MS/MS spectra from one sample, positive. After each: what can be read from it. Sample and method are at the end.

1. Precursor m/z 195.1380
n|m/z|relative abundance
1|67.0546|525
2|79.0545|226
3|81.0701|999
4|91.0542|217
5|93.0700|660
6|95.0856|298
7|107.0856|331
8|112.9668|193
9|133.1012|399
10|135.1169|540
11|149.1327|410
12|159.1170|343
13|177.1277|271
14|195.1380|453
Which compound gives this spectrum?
The ion is C12H19O2+. Eluted at 630 s.
Peak assignments: 67.0546 C5H7+ | 79.0545 C6H7+ | 81.0701 C6H9+ | 91.0542 C7H7+ | 93.0700 C7H9+ | 95.0856 C7H11+ | 107.0856 C8H11+ | 133.1012 C10H13+ | 135.1169 C10H15+ | 149.1327 C11H17+ | 159.1170 C12H15+ | 177.1277 C12H17O+ | 195.1380 C12H19O2+ precursor

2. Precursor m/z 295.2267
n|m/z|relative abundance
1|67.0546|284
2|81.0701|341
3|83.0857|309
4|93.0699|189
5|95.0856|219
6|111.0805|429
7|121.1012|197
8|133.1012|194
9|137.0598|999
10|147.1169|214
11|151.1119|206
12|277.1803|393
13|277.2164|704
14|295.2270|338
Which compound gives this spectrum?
The ion is C18H31O3+. Eluted at 631 s.
Peak assignments: 67.0546 C5H7+ | 81.0701 C6H9+ | 83.0857 C6H11+ | 93.0699 C7H9+ | 95.0856 C7H11+ | 111.0805 C7H11O+ | 121.1012 C9H13+ | 133.1012 C10H13+ | 137.0598 C8H9O2+ | 147.1169 C11H15+ | 151.1119 C10H15O+ | 277.2164 C18H29O2+ | 295.2270 C18H31O3+ precursor

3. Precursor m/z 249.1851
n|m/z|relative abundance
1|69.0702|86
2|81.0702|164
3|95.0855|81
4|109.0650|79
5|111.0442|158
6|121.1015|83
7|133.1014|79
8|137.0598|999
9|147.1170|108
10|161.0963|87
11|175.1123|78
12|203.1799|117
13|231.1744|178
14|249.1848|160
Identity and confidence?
The ion is C16H25O2+. Eluted at 632 s.
Peak assignments: 69.0702 C5H9+ | 81.0702 C6H9+ | 95.0855 C7H11+ | 109.0650 C7H9O+ | 111.0442 C6H7O2+ | 121.1015 C9H13+ | 133.1014 C10H13+ | 137.0598 C8H9O2+ | 147.1170 C11H15+ | 161.0963 C11H13O+ | 175.1123 C12H15O+ | 203.1799 C15H23+ | 231.1744 C16H23O+ | 249.1848 C16H25O2+ precursor

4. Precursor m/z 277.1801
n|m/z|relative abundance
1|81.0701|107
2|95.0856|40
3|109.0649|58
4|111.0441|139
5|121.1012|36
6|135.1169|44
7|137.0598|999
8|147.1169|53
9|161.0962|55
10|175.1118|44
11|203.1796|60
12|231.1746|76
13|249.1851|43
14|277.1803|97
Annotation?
The ion is C17H25O3+. Eluted at 633 s.
Peak assignments: 81.0701 C6H9+ | 95.0856 C7H11+ | 109.0649 C7H9O+ | 111.0441 C6H7O2+ | 135.1169 C10H15+ | 137.0598 C8H9O2+ | 147.1169 C11H15+ | 161.0962 C11H13O+ | 175.1118 C12H15O+ | 203.1796 C15H23+ | 231.1746 C16H23O+ | 249.1851 C16H25O2+ | 277.1803 C17H25O3+ precursor

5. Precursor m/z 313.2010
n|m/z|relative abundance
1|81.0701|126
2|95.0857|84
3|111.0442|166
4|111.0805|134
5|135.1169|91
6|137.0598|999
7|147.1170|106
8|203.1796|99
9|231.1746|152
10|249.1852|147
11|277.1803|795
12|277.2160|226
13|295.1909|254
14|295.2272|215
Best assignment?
Tentative composition C17H29O5+. Eluted at 633 s.
Peak assignments: 81.0701 C6H9+ | 95.0857 C7H11+ | 111.0442 C6H7O2+ | 111.0805 C7H11O+ | 135.1169 C10H15+ | 137.0598 C8H9O2+ | 147.1170 C11H15+ | 203.1796 C15H23+ | 231.1746 C16H23O+ | 249.1852 C16H25O2+ | 277.1803 C17H25O3+ | 295.1909 C17H27O4+

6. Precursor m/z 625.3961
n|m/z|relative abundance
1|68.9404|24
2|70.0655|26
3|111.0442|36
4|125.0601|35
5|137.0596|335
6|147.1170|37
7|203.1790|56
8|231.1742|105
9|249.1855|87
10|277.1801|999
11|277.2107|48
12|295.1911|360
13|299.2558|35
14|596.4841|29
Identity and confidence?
The ion is C34H57O10+. Eluted at 635 s.
Peak assignments: 137.0596 C8H9O2+ | 203.1790 C15H23+ | 231.1742 C16H23O+ | 249.1855 C16H25O2+ | 277.1801 C17H25O3+ | 295.1911 C17H27O4+

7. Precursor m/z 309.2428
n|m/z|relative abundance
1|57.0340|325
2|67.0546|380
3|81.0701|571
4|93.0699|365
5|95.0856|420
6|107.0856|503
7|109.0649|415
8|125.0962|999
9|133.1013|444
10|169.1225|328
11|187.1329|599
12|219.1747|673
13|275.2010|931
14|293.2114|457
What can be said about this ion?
The ion is C19H33O3+. Eluted at 636 s.
Peak assignments: 57.0340 C3H5O+ | 67.0546 C5H7+ | 81.0701 C6H9+ | 93.0699 C7H9+ | 95.0856 C7H11+ | 107.0856 C8H11+ | 109.0649 C7H9O+ | 125.0962 C8H13O+ | 133.1013 C10H13+ | 169.1225 C10H17O2+ | 187.1329 C10H19O3+ | 219.1747 C15H23O+ | 275.2010 C18H27O2+ | 293.2114 C18H29O3+

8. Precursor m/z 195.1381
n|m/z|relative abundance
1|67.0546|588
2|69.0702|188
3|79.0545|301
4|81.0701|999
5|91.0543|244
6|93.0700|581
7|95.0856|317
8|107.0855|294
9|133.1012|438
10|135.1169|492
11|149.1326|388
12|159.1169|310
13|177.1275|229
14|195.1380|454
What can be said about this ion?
The ion is C12H19O2+. Eluted at 637 s.
Peak assignments: 67.0546 C5H7+ | 69.0702 C5H9+ | 79.0545 C6H7+ | 81.0701 C6H9+ | 91.0543 C7H7+ | 93.0700 C7H9+ | 95.0856 C7H11+ | 107.0855 C8H11+ | 133.1012 C10H13+ | 135.1169 C10H15+ | 149.1326 C11H17+ | 159.1169 C12H15+ | 177.1275 C12H17O+ | 195.1380 C12H19O2+ precursor

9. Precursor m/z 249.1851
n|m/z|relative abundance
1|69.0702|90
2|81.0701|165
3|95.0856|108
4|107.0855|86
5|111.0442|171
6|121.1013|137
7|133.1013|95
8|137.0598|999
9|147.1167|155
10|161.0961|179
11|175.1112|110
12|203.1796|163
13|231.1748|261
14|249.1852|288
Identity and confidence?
The ion is C16H25O2+. Eluted at 637 s.
Peak assignments: 69.0702 C5H9+ | 81.0701 C6H9+ | 95.0856 C7H11+ | 107.0855 C8H11+ | 111.0442 C6H7O2+ | 121.1013 C9H13+ | 133.1013 C10H13+ | 137.0598 C8H9O2+ | 147.1167 C11H15+ | 161.0961 C11H13O+ | 175.1112 C12H15O+ | 203.1796 C15H23+ | 231.1748 C16H23O+ | 249.1852 C16H25O2+ precursor

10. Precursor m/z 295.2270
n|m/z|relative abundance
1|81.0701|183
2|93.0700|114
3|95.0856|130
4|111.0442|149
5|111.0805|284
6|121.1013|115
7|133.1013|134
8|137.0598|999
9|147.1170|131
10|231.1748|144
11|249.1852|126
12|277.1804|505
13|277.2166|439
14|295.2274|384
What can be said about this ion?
The ion is C18H31O3+. Eluted at 639 s.
Peak assignments: 81.0701 C6H9+ | 93.0700 C7H9+ | 95.0856 C7H11+ | 111.0442 C6H7O2+ | 111.0805 C7H11O+ | 121.1013 C9H13+ | 133.1013 C10H13+ | 137.0598 C8H9O2+ | 147.1170 C11H15+ | 231.1748 C16H23O+ | 249.1852 C16H25O2+ | 277.2166 C18H29O2+ | 295.2274 C18H31O3+ precursor

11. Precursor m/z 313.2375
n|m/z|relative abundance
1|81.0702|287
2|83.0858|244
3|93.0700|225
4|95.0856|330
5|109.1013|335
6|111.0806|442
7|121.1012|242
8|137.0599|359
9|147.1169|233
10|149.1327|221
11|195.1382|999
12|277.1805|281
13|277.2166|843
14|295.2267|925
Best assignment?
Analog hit: FA 18:2;O3 | [M+H-H2O]+ | delta +2.0157 | +H2. 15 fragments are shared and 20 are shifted. Ion formula C18H33O4+. Treat the relationship as a lead only. Eluted at 639 s.
Peak assignments: 81.0702 C6H9+ | 83.0858 C6H11+ | 93.0700 C7H9+ | 95.0856 C7H11+ | 109.1013 C8H13+ | 111.0806 C7H11O+ | 121.1012 C9H13+ | 147.1169 C11H15+ | 149.1327 C11H17+ | 195.1382 C12H19O2+ | 277.2166 C18H29O2+ | 295.2267 C18H31O3+

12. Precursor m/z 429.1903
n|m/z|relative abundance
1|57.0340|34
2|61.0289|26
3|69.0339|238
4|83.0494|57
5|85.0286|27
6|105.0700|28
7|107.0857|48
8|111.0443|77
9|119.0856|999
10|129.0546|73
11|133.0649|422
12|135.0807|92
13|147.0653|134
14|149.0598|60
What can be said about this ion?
The ion is C24H29O7+. Eluted at 639 s.
Peak assignments: 69.0339 C4H5O+ | 83.0494 C5H7O+ | 107.0857 C8H11+ | 111.0443 C6H7O2+ | 119.0856 C9H11+ | 129.0546 C6H9O3+ | 133.0649 C9H9O+ | 135.0807 C9H11O+ | 147.0653 C6H11O4+ | 149.0598 C9H9O2+

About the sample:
Source given for the study: 818|Bacteroides thetaiotaomicron
Acquired on: Q Exactive
Run details: method: C18 reverse phase, positive mode, Q Exactive; treatment: Lettuce extract; extract: C18 SPE, methanol-water (1:1); medium: PSB; time: 0 h
Data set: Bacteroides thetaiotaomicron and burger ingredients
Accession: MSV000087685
